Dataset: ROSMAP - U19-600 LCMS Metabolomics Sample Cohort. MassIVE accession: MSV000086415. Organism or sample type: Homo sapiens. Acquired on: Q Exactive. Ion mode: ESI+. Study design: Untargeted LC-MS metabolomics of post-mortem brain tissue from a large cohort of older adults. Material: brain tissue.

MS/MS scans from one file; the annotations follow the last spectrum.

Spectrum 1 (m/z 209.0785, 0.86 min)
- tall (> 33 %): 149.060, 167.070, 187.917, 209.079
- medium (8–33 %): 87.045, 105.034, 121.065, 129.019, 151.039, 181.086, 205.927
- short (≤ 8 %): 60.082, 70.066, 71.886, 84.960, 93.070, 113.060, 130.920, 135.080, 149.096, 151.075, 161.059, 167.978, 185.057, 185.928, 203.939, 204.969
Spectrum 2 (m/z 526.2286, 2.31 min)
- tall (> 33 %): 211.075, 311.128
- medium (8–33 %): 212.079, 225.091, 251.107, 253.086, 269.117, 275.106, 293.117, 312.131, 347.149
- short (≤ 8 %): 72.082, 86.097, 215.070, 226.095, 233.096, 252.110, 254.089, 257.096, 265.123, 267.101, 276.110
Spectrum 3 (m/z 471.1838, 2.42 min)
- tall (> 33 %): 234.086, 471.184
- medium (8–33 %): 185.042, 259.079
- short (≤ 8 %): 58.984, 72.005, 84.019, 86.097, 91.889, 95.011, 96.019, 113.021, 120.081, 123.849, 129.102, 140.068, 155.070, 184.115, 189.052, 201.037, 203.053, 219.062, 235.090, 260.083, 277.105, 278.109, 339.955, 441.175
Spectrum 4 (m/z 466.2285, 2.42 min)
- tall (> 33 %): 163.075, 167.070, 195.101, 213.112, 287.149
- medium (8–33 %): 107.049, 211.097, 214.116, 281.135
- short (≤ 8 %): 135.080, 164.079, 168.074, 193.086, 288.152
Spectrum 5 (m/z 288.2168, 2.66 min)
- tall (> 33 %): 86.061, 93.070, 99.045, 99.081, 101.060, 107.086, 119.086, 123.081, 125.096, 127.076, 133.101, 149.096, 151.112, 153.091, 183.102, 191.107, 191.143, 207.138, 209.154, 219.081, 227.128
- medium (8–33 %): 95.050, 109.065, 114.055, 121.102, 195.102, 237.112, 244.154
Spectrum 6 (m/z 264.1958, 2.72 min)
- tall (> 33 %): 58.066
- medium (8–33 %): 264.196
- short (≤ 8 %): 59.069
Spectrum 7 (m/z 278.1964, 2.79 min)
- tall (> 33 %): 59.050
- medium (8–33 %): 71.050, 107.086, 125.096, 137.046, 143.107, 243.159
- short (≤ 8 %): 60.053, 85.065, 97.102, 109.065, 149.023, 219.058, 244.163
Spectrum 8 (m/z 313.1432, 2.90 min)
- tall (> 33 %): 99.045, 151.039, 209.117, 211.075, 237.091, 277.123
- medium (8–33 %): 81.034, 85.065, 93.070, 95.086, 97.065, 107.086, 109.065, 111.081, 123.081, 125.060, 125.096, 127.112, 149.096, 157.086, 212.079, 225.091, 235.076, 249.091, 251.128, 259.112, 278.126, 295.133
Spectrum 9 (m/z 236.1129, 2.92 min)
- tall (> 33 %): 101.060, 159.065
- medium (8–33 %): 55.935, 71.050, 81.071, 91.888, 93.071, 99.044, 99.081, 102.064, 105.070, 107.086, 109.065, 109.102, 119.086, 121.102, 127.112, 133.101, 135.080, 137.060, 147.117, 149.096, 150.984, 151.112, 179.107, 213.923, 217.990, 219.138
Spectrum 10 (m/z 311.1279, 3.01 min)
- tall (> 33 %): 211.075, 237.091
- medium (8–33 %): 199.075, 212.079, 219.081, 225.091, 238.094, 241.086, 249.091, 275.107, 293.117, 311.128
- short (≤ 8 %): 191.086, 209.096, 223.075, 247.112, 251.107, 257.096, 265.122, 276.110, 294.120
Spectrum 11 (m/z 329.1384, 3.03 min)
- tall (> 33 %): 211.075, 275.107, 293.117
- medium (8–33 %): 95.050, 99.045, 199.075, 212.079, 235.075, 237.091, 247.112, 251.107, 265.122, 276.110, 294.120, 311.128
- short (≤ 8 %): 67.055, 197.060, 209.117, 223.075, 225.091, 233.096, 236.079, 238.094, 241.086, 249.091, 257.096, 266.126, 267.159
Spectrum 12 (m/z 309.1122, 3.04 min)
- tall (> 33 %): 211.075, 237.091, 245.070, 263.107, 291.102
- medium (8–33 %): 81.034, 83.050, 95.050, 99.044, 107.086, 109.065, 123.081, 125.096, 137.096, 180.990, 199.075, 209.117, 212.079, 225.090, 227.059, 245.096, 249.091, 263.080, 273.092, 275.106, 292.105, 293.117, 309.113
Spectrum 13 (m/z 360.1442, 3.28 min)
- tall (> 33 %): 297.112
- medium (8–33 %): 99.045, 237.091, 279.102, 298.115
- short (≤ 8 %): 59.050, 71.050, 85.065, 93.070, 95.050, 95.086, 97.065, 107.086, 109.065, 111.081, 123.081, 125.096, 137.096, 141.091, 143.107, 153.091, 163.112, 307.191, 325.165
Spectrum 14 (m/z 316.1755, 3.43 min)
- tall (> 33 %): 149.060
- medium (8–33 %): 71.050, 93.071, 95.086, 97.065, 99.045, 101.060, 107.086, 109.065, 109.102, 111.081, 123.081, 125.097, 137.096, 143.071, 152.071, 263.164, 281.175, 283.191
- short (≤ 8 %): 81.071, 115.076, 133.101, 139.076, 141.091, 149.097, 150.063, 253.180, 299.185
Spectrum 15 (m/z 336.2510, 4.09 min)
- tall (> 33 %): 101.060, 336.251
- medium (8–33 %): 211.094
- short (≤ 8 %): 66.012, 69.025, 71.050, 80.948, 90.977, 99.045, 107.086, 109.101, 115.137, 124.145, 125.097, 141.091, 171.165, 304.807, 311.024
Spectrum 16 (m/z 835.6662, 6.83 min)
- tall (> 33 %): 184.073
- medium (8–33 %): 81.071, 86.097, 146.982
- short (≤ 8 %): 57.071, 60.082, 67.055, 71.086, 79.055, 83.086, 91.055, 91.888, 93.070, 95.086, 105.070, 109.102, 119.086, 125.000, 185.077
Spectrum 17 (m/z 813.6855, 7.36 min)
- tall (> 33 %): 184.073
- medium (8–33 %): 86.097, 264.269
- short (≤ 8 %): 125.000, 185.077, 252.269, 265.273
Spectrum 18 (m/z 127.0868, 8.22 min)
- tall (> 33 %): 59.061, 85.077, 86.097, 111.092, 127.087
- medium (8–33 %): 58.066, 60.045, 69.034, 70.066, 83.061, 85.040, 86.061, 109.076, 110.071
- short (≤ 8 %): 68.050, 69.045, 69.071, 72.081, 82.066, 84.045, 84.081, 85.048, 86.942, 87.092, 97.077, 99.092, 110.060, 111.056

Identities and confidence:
1 (209.0785): Likely formula C9H14O4 ([M+Na]+, ion C9H14NaO4+). This ion alone may not settle the call. Estimated probability 0.92.
Fragment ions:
87.045 C4H7O2+
93.070 C7H9+
105.034 C7H5O+
121.065 C8H9O+ (loss of CH5NaO3)
129.019 C5H5O4+ (loss of C4H9Na)
135.080 C9H11O+ (loss of H3NaO3)
149.060 C9H9O2+ (loss of H5NaO2)
151.075 C9H11O2+ (loss of H3NaO2)
167.070 C9H11O3+ (loss of H3NaO)
209.079 C9H14NaO4+ precursor
2 (526.2286): Likely formula C25H32O11 ([M+NH4]+, ion C25H36NO11+). Class: Diarylheptanoids. Estimated probability 0.93.
Fragment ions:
211.075 C14H11O2+
225.091 C15H13O2+
233.096 C17H13O+
251.107 C17H15O2+
253.086 C16H13O3+
257.096 C19H13O+
265.123 C18H17O2+
267.101 C17H15O3+
269.117 C17H17O3+
3 (471.1838): Likely formula C20H32O11 ([M+Na]+, ion C20H32NaO11+).
Fragment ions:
95.011 C3H4NaO2+
113.021 C3H6NaO3+
155.070 C8H11O3+
185.042 C6H10NaO5+
189.052 C9H10NaO3+
201.037 C6H10NaO6+
203.053 C6H12NaO6+
234.086 C11H15NaO4+•
259.079 C9H16NaO7+
277.105 C13H18NaO5+
441.175 C19H30NaO10+ (loss of CH2O)
471.184 C20H32NaO11+ precursor
Structure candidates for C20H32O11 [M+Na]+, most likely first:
COc1cc(CCCO)cc(OC)c1OC(CO)COC1OC(CO)C(O)C(O)C1O (in silico) (0.19)
COc1cc(OC(CO)COC2OC(CO)C(O)C(O)C2O)c(OC)cc1CCCO (0.13)
something else (0.68)
4 (466.2285): Likely formula C20H32O11 ([M+NH4]+, ion C20H36NO11+).
Fragment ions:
107.049 C7H7O+
135.080 C9H11O+
163.075 C10H11O2+
167.070 C9H11O3+
193.086 C11H13O3+
195.101 C11H15O3+
211.097 C11H15O4+
213.112 C11H17O4+
287.149 C14H23O6+
Structure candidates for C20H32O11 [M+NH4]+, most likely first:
COc1cc(CCCO)cc(OC)c1OC(CO)COC1OC(CO)C(O)C(O)C1O (in silico) (0.14)
COc1cc(OC(CO)COC2OC(CO)C(O)C(O)C2O)c(OC)cc1CCCO (0.06)
something else (0.80)
5 (288.2168): The ion is C15H30NO4+.
Fragment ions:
93.070 C7H9+
95.050 C6H7O+
99.045 C5H7O2+
99.081 C6H11O+
101.060 C5H9O2+
107.086 C8H11+
109.065 C7H9O+
119.086 C9H11+
121.102 C9H13+
123.081 C8H11O+
125.096 C8H13O+
127.076 C7H11O2+
133.101 C10H13+
149.096 C10H13O+
151.112 C10H15O+
153.091 C9H13O2+
191.143 C13H19O+ (loss of C2H11NO3)
207.138 C13H19O2+ (loss of C2H11NO2)
209.154 C13H21O2+ (loss of C2H9NO2)
244.154 C12H22NO4+ (loss of C3H8)
6 (264.1958): Likely formula C16H25NO2 ([M+H]+, ion C16H26NO2+). Estimated probability 0.93.
Fragment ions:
58.066 C3H8N+
264.196 C16H26NO2+ precursor
Structure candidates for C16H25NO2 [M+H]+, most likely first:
Tramadol, COc1cccc(C2(O)CCCCC2CN(C)C)c1 (0.22)
Desvenlafaxine, CN(C)CC(c1ccc(O)cc1)C1(O)CCCCC1 (0.16)
something else (0.62)
7 (278.1964): Likely formula C13H24O5 ([M+NH4]+, ion C13H28NO5+).
Fragment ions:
59.050 C3H7O+
71.050 C4H7O+
85.065 C5H9O+
97.102 C7H13+
107.086 C8H11+
109.065 C7H9O+
125.096 C8H13O+
143.107 C8H15O2+
243.159 C13H23O4+ (loss of H2O + NH3)
8 (313.1432): The ion is C19H21O4+. Estimated probability 0.98.
Fragment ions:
81.034 C5H5O+
85.065 C5H9O+
93.070 C7H9+
95.086 C7H11+
97.065 C6H9O+
99.045 C5H7O2+
107.086 C8H11+
109.065 C7H9O+
111.081 C7H11O+
123.081 C8H11O+
125.060 C7H9O2+
125.096 C8H13O+
127.112 C8H15O+
149.096 C10H13O+
151.039 C8H7O3+
157.086 C8H13O3+
209.117 C12H17O3+
211.075 C14H11O2+
225.091 C15H13O2+ (loss of C4H8O2)
235.076 C16H11O2+ (loss of C3H10O2)
237.091 C16H13O2+ (loss of C3H8O2)
249.091 C17H13O2+ (loss of C2H8O2)
259.112 C19H15O+ (loss of 3 H2O)
277.123 C19H17O2+ (loss of 2 H2O)
9 (236.1129): Likely formula C9H14O6 ([M+NH4]+, ion C9H18NO6+).
Fragment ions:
71.050 C4H7O+
81.071 C6H9+
93.071 C7H9+
99.044 C5H7O2+
99.081 C6H11O+
101.060 C5H9O2+
105.070 C8H9+
107.086 C8H11+
109.065 C7H9O+
109.102 C8H13+
127.112 C8H15O+
137.060 C8H9O2+ (loss of CH9NO4)
159.065 C7H11O4+ (loss of C2H7NO2)
Structure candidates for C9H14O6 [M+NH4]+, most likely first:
1,1-diacetyloxypropan-2-yl acetate, CC(=O)OC(C)C(OC(C)=O)OC(C)=O (0.12)
triacetin, CC(=O)OCC(COC(C)=O)OC(C)=O (0.04)
1-acetyloxypropan-2-yl 2-acetyloxyacetate, CC(=O)OCC(=O)OC(C)COC(C)=O (0.03)
something else (0.81)
10 (311.1279): The ion is C19H19O4+. Possibly formed in the source. Estimated probability 1.00.
Fragment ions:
199.075 C13H11O2+
209.096 C15H13O+
211.075 C14H11O2+
219.081 C16H11O+ (loss of C3H8O3)
223.075 C15H11O2+ (loss of C4H8O2)
225.091 C15H13O2+ (loss of C4H6O2)
237.091 C16H13O2+ (loss of C3H6O2)
241.086 C15H13O3+ (loss of C4H6O)
247.112 C18H15O+ (loss of CH2O2 + H2O)
249.091 C17H13O2+ (loss of C2H6O2)
251.107 C17H15O2+ (loss of C2H4O2)
257.096 C19H13O+ (loss of 3 H2O)
265.122 C18H17O2+ (loss of CH2O2)
275.107 C19H15O2+ (loss of 2 H2O)
293.117 C19H17O3+ (loss of H2O)
311.128 C19H19O4+ precursor
11 (329.1384): Likely formula C19H20O5 ([M+H]+, ion C19H21O5+). Estimated probability 0.94.
Fragment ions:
67.055 C5H7+
95.050 C6H7O+
99.045 C5H7O2+
199.075 C13H11O2+
209.117 C12H17O3+
211.075 C14H11O2+
223.075 C15H11O2+
225.091 C15H13O2+
235.075 C16H11O2+ (loss of C3H10O3)
237.091 C16H13O2+ (loss of C3H8O3)
241.086 C15H13O3+ (loss of C4H8O2)
247.112 C18H15O+ (loss of CH6O4)
249.091 C17H13O2+ (loss of C2H8O3)
251.107 C17H15O2+ (loss of C2H6O3)
257.096 C19H13O+ (loss of H8O4)
265.122 C18H17O2+ (loss of CH2O2 + H2O)
275.107 C19H15O2+ (loss of 3 H2O)
293.117 C19H17O3+ (loss of 2 H2O)
311.128 C19H19O4+ (loss of H2O)
12 (309.1122): Likely formula C19H16O4 ([M+H]+, ion C19H17O4+). Estimated probability 0.90.
Fragment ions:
81.034 C5H5O+
83.050 C5H7O+
95.050 C6H7O+
99.044 C5H7O2+
107.086 C8H11+
109.065 C7H9O+
123.081 C8H11O+
199.075 C13H11O2+
211.075 C14H11O2+ (loss of C5H6O2)
237.091 C16H13O2+ (loss of C3H4O2)
245.096 C18H13O+ (loss of CH2O2 + H2O)
249.091 C17H13O2+ (loss of C2H4O2)
263.107 C18H15O2+ (loss of CH2O2)
273.092 C19H13O2+ (loss of 2 H2O)
291.102 C19H15O3+ (loss of H2O)
309.113 C19H17O4+ precursor
13 (360.1442): Likely formula C19H18O6 ([M+NH4]+, ion C19H22NO6+). Estimated probability 0.91.
Fragment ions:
59.050 C3H7O+
95.050 C6H7O+
99.045 C5H7O2+
107.086 C8H11+
123.081 C8H11O+
125.096 C8H13O+
143.107 C8H15O2+
153.091 C9H13O2+
237.091 C16H13O2+
279.102 C18H15O3+ (loss of CH7NO3)
297.112 C18H17O4+ (loss of CH5NO2)
14 (316.1755): Likely formula C15H22O6 ([M+NH4]+, ion C15H26NO6+).
Fragment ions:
71.050 C4H7O+
81.071 C6H9+
93.071 C7H9+
95.086 C7H11+
97.065 C6H9O+
99.045 C5H7O2+
101.060 C5H9O2+
107.086 C8H11+
109.065 C7H9O+
109.102 C8H13+
111.081 C7H11O+
115.076 C6H11O2+
123.081 C8H11O+
125.097 C8H13O+
133.101 C10H13+
137.096 C9H13O+
139.076 C8H11O2+
141.091 C8H13O2+
143.071 C7H11O3+
149.060 C9H9O2+
149.097 C10H13O+
152.071 C8H10NO2+
Structure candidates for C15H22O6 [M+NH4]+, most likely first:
2-[2-[2-(2-hydroxyethoxy)ethoxy]ethoxy]ethyl benzoate, O=C(OCCOCCOCCOCCO)c1ccccc1 (0.35)
something else (0.65)
15 (336.2510): The ion is C18H35NNaO3+. This ion alone may not settle the call.
Fragment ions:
71.050 C4H7O+
99.045 C5H7O2+
101.060 C5H9O2+
107.086 C8H11+
109.101 C8H13+
125.097 C8H13O+
141.091 C8H13O2+
336.251 C18H35NNaO3+ precursor
16 (835.6662): The ion is C47H93N2NaO6P+. Class: Sphingolipids. This ion alone may not settle the call. Estimated probability 0.98.
Fragment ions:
57.071 C4H9+
67.055 C5H7+
71.086 C5H11+
79.055 C6H7+
81.071 C6H9+
86.097 C5H12N+
91.055 C7H7+
95.086 C7H11+
105.070 C8H9+
109.102 C8H13+
146.982 C2H5NaO4P+
17 (813.6855): sphingomyelin; SM 42:2;O2; C47H93N2O6P; [M+H]+.
Fragment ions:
86.097 C5H12N+
125.000 C2H6O4P+
184.073 C5H15NO4P+
264.269 C18H34N+
18 (127.0868): The ion is C6H11N2O+. Estimated probability 1.00.
Fragment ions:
58.066 C3H8N+ (loss of C3H3NO)
59.061 C2H7N2+ (loss of C4H4O)
60.045 C2H6NO+ (loss of C4H5N)
68.050 C4H6N+ (loss of C2H5NO)
69.034 C4H5O+ (loss of C2H6N2)
69.045 C3H5N2+ (loss of C3H6O)
69.071 C5H9+ (loss of CH2N2O)
70.066 C4H8N+ (loss of C2H3NO)
72.081 C4H10N+ (loss of C2HNO)
82.066 C5H8N+ (loss of CH3NO)
83.061 C4H7N2+ (loss of C2H4O)
84.045 C4H6NO+ (loss of C2H5N)
84.081 C5H10N+ (loss of HNCO)
85.040 C3H5N2O+ (loss of C3H6)
85.077 C4H9N2+ (loss of C2H2O)
86.061 C4H8NO+ (loss of C2H3N)
97.077 C5H9N2+ (loss of CH2O)
99.092 C5H11N2+ (loss of CO)
109.076 C6H9N2+ (loss of H2O)
110.060 C6H8NO+ (loss of NH3)
111.056 C5H7N2O+ (loss of CH4)
127.087 C6H11N2O+ precursor
